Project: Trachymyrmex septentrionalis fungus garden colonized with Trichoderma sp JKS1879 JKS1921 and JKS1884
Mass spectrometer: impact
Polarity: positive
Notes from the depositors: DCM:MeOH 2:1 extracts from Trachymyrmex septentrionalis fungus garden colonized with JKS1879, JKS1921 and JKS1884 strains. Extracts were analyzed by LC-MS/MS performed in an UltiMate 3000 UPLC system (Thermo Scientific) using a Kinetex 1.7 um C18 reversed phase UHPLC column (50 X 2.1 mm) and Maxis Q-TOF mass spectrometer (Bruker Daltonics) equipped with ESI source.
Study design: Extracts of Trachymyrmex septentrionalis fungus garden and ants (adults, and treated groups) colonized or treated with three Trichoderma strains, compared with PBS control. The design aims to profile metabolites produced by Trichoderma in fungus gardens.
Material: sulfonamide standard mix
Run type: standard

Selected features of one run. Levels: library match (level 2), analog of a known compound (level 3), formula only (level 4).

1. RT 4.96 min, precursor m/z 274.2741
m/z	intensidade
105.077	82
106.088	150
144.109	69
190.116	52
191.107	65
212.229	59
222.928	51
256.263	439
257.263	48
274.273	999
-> Composition C16H36NO2+; not identified further.
Peak formulas, by exact mass: 106.088 C4H12NO2+; 256.263 C16H34NO+ (H2O lost); 274.273 C16H36NO2+ precursor
Possible structures (probability): Palmitic acid, CCCCCCCCCCCCCCCC(=O)O as [M+NH4]+ (0.08); Lauryldiethanolamine, CCCCCCCCCCCCN(CCO)CCO as [M+H]+ (0.04); not listed (0.88)

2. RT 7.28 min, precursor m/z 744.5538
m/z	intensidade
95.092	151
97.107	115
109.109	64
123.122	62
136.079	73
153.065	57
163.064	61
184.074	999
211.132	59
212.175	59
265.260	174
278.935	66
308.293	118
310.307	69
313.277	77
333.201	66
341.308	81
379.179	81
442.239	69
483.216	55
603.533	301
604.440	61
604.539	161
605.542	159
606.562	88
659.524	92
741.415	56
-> Composition C41H79NO8P+; not identified further. Class: Glycerophospholipids.
Peak formulas, by exact mass: 184.074 C5H15NO4P+; 313.277 C19H37O3+; 341.308 C21H41O3+; 604.440 C32H63NO7P+

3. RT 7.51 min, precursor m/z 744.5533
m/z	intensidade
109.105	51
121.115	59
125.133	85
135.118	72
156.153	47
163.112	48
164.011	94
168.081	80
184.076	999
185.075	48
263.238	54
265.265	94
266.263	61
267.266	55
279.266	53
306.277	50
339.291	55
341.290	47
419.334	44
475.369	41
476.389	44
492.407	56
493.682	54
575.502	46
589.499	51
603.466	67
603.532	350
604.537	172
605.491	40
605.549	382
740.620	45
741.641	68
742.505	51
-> Composition C41H79NO8P+; not identified further. Class: Glycerophospholipids.
Peak formulas, by exact mass: 125.133 C9H17+; 135.118 C10H15+; 163.112 C11H15O+; 164.011 C4H7NO4P+; 168.081 C12H10N+; 184.076 C12H10NO+; 263.238 C18H31O+; 339.291 C21H39O3+; 476.389 C26H55NO4P+; 492.407 C30H54NO4+; 589.499 C34H70O5P+; 605.491 C34H70O6P+

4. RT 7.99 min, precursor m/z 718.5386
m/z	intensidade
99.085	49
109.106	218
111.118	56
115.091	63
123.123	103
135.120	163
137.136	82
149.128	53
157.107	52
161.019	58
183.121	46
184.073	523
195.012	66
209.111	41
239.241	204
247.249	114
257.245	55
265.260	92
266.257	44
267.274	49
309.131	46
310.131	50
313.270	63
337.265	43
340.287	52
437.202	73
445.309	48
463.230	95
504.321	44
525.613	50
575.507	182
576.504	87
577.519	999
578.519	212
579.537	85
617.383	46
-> Composition C39H77NO8P+; not identified further. Class: Glycerophospholipids.
Peak formulas, by exact mass: 111.118 C8H15+; 184.073 C5H15NO4P+; 340.287 C20H38NO3+; 445.309 C24H46O5P+; 575.507 C37H67O4+; 576.504 C36H66NO4+; 577.519 C37H69O4+; 578.519 C36H68NO4+; 579.537 C37H71O4+

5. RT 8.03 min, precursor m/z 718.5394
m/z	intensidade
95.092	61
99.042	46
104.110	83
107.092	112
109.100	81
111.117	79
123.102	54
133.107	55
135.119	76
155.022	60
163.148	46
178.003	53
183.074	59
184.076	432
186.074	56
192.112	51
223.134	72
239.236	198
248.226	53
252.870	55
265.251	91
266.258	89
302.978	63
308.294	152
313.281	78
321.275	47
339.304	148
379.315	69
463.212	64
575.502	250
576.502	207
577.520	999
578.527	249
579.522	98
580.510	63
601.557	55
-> Composition C39H77NO8P+; not identified further. Class: Glycerophospholipids.
Peak formulas, by exact mass: 111.117 C8H15+; 163.148 C12H19+; 223.134 C13H19O3+; 339.304 C25H39+; 576.502 C36H66NO4+; 577.520 C37H69O4+; 578.527 C33H73NO4P+; 580.510 C32H71NO5P+

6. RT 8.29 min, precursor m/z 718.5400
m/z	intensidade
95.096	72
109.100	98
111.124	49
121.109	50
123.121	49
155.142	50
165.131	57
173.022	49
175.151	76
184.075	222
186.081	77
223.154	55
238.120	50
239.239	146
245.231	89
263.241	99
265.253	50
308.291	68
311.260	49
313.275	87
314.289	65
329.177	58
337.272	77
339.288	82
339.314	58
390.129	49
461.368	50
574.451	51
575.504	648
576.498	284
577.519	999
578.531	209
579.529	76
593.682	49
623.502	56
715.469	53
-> Composition C39H77NO8P+; not identified further. Class: Glycerophospholipids.
Peak formulas, by exact mass: 173.022 C3H10O6P+; 184.075 C5H15NO4P+; 223.154 C10H23O5+; 238.120 C9H21NO4P+; 239.239 C16H31O+; 265.253 C18H33O+; 311.260 C19H35O3+; 313.275 C19H37O3+; 329.177 C20H25O4+; 575.504 C37H67O4+; 577.519 C37H69O4+; 578.531 C33H73NO4P+; 623.502 C34H72O7P+ (C5H5NO lost)

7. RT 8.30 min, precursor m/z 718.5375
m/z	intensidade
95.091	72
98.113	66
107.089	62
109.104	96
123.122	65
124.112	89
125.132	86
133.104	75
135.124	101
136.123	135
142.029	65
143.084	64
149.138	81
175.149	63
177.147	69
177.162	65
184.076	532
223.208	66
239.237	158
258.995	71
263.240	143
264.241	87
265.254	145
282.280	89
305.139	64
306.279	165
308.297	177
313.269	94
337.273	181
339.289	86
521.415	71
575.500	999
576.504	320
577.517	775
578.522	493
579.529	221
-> Composition C39H77NO8P+; not identified further. Class: Glycerophospholipids.
Peak formulas, by exact mass: 124.112 C8H14N+; 125.132 C9H17+; 175.149 C13H19+; 184.076 C12H10NO+; 223.208 C15H27O+; 239.237 C16H31O+; 263.240 C18H31O+; 265.254 C18H33O+; 282.280 C18H36NO+; 306.279 C20H36NO+; 308.297 C20H38NO+; 339.289 C21H39O3+

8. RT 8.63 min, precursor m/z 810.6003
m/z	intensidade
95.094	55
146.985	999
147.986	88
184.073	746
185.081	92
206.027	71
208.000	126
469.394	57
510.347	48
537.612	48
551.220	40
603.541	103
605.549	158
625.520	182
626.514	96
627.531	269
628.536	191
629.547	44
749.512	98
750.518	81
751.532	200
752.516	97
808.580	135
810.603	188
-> [M+H]+ of PC 38:4, C46H84NO8P.
Peak formulas, by exact mass: 146.985 C4H4O4P+; 184.073 C5H15NO4P+; 185.081 C9H13O4+; 469.394 C28H53O5+; 603.541 C39H71O4+; 628.536 C40H70NO4+; 751.532 C43H76O8P+ (C3H9N lost); 810.603 C46H85NO8P+ precursor

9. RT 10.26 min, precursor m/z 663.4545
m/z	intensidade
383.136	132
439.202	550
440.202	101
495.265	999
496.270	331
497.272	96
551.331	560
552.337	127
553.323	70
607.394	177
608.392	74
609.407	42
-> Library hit: Tris(2,4-di-tert-butylphenyl)phosphate; C42H63O4P; [M+H]+; CC(C)(C)c1ccc(OP(=O)(Oc2ccc(C(C)(C)C)cc2C(C)(C)C)Oc2ccc(C(C)(C)C)cc2C(C)(C)C)c(C(C)(C)C)c1. Stereochemistry is not determined. Class: Organic acids and derivatives > Organic phosphoric acids and derivatives.
Peak formulas, by exact mass: 439.202 C26H32O4P+; 495.265 C30H40O4P+; 551.331 C34H48O4P+; 552.337 C34H49O4P+•; 607.394 C38H56O4P+ (C4H8 lost)

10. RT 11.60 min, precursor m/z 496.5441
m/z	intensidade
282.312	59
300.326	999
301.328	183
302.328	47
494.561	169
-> Composition C33H70NO+; not identified further.
Peak formulas, by exact mass: 300.326 C19H42NO+

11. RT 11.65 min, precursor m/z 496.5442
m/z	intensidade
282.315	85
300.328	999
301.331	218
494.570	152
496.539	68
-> Composition C33H70NO+; not identified further.
Peak formulas, by exact mass: 282.315 C19H40N+; 300.328 C19H42NO+
